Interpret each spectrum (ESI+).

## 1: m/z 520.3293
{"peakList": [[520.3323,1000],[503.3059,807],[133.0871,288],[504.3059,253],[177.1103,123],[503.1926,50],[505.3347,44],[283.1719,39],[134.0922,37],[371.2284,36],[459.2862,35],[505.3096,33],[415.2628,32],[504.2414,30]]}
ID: Composition C22H50NO12+; not identified further. It comes off at 2.8 min.
Fragment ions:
  133.0871 C6H13O3+
  177.1103 C8H17O4+
  283.1719 C19H23O2+
  371.2284 C16H35O9+ loss of C6H15NO3
  503.3059 C22H47O12+ loss of NH3
  504.3059 C21H46NO12+ loss of CH4
  520.3323 C22H50NO12+ (precursor)

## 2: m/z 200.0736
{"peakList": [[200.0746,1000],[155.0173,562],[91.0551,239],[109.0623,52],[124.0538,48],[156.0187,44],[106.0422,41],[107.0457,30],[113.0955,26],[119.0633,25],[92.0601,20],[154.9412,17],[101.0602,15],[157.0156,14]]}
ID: Composition C9H14NO2S+; not identified further. Likely class: Benzene and substituted derivatives. It comes off at 3.8 min.
Fragment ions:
  91.0551 C7H7+ loss of C2H7NO2S
  113.0955 C7H13O+ loss of C2HNOS
  155.0173 C7H7O2S+ loss of C2H7N
  200.0746 C9H14NO2S+ (precursor)

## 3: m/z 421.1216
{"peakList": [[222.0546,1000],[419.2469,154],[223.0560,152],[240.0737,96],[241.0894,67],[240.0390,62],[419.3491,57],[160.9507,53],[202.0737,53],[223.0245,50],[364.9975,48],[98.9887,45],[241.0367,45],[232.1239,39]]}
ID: C18H26N2NaO4S2+; most likely C9H13NO2S as [2M+Na]+. No structure assigned. Another ion of the same compound would help confirm this. It comes off at 3.8 min.
Fragment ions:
  240.0737 C8H18NO3S2+ loss of C10H8NNaO
  241.0367 C11H13O2S2+ loss of C7H13N2NaO2

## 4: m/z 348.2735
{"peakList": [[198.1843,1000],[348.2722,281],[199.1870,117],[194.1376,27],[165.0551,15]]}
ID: C18H38NO5+; most likely C18H37NO5 as [M+H]+. No structure assigned. It comes off at 4.7 min.
Fragment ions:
  198.1843 C12H24NO+ loss of C6H14O4
  348.2722 C18H38NO5+ (precursor)
Possible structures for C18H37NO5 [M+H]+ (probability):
  CCCCCCCCCC(=O)NCCOCCOCCOCCO (in silico) 23%
  something else 77%

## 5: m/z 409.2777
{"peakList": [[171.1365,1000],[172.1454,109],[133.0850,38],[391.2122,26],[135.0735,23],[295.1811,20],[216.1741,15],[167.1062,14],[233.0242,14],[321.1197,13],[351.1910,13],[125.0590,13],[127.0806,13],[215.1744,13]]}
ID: C20H41O8+; most likely C20H40O8 as [M+H]+. No structure assigned. Likely class: Fatty Acyls. It comes off at 4.9 min.
Fragment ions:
  171.1365 C10H19O2+
Possible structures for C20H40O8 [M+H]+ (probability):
  CCCCCCCC(=O)OCCOCCOCCOCCOCCOCCO 46%
  something else 54%

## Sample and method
Organism: Homo sapiens
Mass spectrometer: maXis
Study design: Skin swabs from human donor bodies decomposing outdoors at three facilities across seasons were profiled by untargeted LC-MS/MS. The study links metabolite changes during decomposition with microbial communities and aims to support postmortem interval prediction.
Sample metadata: clinical group: deceased; extract: 80% methanol; treatment: decomposition of donor body outdoors; material: skin swab; method: reverse phase C18, positive ESI, maXis II
Project: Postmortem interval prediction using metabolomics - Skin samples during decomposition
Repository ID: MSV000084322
